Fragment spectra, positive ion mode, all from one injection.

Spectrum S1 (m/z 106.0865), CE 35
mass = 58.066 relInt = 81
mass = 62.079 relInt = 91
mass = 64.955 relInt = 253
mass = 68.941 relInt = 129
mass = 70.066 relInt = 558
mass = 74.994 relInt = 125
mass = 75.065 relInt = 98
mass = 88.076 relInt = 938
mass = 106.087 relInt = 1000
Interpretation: Diethanolamine, OCCNCCO; C4H11NO2, [M+H]+. No standard was run. Likely class: Organonitrogen compounds. (p = 0.94). RT 15.6 min.
Possible structures for C4H11NO2 [M+H]+ (probability): Diethanolamine, OCCNCCO, p=94% | none of these, p=6%

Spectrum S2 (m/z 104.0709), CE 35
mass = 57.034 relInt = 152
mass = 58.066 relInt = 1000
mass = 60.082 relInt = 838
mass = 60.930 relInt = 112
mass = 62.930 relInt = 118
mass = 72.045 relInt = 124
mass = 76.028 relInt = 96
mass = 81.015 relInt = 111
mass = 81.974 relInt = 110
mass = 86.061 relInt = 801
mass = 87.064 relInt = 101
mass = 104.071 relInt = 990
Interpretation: Ion C4H10NO2+, likely [M+H]+ of C4H9NO2; structure open. Likely class: Carboxylic acids and derivatives. (p = 0.97). RT 15.7 min.
Possible structures for C4H9NO2 [M+H]+ (probability): 3-aminoisobutanoic acid, CC(CN)C(=O)O, p=46% | none of these, p=54%

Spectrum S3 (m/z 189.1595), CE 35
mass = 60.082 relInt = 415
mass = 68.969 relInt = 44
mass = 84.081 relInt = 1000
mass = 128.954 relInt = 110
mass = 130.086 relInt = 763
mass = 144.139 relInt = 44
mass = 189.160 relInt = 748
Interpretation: The ion is C9H21N2O2+. Likely class: Carboxylic acids and derivatives. (p = 1.00). RT 16.6 min.

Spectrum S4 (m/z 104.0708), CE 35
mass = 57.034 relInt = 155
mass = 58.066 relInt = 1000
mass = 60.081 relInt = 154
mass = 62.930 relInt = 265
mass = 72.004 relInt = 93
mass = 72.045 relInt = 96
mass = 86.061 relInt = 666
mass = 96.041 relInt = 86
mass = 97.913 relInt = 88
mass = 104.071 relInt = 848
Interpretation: Ion C4H10NO2+, likely [M+H]+ of C4H9NO2; structure open. Likely class: Carboxylic acids and derivatives. (p = 0.98). RT 16.7 min.
Possible structures for C4H9NO2 [M+H]+ (probability): 3-aminoisobutanoic acid, CC(CN)C(=O)O, p=46% | none of these, p=54%

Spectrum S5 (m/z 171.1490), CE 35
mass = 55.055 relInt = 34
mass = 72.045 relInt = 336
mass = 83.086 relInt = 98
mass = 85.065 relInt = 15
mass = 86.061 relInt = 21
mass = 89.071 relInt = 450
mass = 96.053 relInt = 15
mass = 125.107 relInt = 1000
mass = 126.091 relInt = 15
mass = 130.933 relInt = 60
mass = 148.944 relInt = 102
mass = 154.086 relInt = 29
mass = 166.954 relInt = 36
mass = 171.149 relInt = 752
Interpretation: Ion C9H19N2O+, likely [M+H]+ of C9H18N2O; structure open. (p = 0.80). RT 17.0 min.

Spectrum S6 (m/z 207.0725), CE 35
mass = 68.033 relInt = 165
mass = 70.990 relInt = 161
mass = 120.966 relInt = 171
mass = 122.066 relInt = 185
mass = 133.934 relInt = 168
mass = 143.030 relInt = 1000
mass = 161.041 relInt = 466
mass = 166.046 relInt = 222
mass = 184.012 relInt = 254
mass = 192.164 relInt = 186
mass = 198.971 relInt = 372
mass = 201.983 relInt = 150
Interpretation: No confident match or formula. RT 17.6 min.

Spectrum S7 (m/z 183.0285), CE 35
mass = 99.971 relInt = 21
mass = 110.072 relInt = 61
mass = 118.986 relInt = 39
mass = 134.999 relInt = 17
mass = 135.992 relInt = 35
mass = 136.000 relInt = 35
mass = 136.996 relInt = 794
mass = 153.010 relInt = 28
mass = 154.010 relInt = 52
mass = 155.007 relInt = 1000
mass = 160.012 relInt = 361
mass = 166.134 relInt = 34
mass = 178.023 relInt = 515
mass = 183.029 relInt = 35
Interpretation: Unassigned. RT 17.9 min.

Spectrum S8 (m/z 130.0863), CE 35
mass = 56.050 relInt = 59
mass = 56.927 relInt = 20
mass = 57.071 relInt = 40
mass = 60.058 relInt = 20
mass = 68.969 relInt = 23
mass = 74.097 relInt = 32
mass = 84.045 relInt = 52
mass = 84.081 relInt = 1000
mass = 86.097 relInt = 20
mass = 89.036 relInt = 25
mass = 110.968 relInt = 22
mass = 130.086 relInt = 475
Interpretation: The ion is C6H12NO2+. Likely class: Carboxylic acids and derivatives. (p = 1.00). RT 18.6 min.

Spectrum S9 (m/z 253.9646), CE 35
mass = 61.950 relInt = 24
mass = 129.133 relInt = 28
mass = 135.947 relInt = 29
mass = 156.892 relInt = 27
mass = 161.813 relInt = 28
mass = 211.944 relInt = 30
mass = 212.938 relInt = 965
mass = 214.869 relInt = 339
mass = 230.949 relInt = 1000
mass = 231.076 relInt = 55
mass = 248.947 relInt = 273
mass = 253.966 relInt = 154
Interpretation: Unknown. RT 19.3 min.

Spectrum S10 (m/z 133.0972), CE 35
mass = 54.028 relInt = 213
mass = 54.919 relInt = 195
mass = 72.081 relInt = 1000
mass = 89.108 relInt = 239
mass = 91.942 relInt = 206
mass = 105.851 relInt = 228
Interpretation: The ion is C5H13N2O2+. (p = 0.96). RT 19.4 min.

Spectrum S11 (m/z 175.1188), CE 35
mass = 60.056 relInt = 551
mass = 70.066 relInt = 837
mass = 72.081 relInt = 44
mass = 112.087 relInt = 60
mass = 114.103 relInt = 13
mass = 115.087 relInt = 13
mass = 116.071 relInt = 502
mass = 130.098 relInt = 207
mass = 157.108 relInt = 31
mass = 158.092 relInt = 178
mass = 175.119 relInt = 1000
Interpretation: C6H14N4O2, seen as [M+H]+. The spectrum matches Arginine, NC(CCCNC(=N)N)C(=O)O (MSI level 2). Class: Carboxylic acids and derivatives. RT 19.5 min.

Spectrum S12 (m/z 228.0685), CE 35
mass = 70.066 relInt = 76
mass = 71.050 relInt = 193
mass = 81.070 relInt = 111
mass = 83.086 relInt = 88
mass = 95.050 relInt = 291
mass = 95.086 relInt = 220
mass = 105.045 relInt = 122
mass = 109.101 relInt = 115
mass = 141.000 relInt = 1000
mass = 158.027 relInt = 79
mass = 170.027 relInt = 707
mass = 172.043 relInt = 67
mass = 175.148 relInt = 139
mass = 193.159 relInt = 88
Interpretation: Ion C10H14NO3S+, likely [M+H]+ of C10H13NO3S; structure open. Likely class: Benzene and substituted derivatives. (p = 0.94). RT 20.9 min.
Possible structures for C10H13NO3S [M+H]+ (probability): N-(3-oxobutyl)benzenesulfonamide, CC(=O)CCNS(=O)(=O)c1ccccc1, p=16% | none of these, p=84%

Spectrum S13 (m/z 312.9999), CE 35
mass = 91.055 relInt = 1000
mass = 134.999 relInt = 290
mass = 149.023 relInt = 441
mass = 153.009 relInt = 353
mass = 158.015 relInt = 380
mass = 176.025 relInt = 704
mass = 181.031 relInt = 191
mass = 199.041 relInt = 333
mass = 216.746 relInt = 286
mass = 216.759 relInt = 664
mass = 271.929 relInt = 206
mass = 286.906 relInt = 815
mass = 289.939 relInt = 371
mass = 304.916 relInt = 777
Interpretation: Unknown. RT 21.5 min.

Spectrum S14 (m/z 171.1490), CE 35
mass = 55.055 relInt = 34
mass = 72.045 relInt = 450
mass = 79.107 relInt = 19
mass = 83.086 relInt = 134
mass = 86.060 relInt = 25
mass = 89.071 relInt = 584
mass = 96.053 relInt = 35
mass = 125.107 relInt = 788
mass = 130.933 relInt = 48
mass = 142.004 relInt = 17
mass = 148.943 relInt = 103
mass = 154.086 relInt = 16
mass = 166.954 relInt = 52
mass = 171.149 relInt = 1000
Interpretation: Ion C9H19N2O+, likely [M+H]+ of C9H18N2O; structure open. (p = 0.79). RT 21.7 min.

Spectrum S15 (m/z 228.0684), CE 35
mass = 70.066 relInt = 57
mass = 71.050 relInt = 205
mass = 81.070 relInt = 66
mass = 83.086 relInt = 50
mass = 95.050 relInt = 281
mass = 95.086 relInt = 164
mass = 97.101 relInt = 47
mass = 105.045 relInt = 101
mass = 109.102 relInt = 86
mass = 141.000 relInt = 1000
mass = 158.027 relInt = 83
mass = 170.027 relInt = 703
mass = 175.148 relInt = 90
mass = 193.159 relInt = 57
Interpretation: Ion C10H14NO3S+, likely [M+H]+ of C10H13NO3S; structure open. Likely class: Benzene and substituted derivatives. (p = 0.95). RT 22.6 min.
Possible structures for C10H13NO3S [M+H]+ (probability): N-(3-oxobutyl)benzenesulfonamide, CC(=O)CCNS(=O)(=O)c1ccccc1, p=17% | none of these, p=83%

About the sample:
Instrument: Q Exactive
Preparation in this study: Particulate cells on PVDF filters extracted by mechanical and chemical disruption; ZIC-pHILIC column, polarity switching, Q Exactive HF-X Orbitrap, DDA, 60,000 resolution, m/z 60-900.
Treatment: 13C7,15N-labelled homarine
Latitude and longitude as deposited: 48.15 N, 123.01 W
Setting: Puget Sound seawater, 8 m depth, summer
Material: marine particulate matter on filter
Time: 48 hours
Dose: 90 nM
Method: HILIC positive mode DDA
Dataset: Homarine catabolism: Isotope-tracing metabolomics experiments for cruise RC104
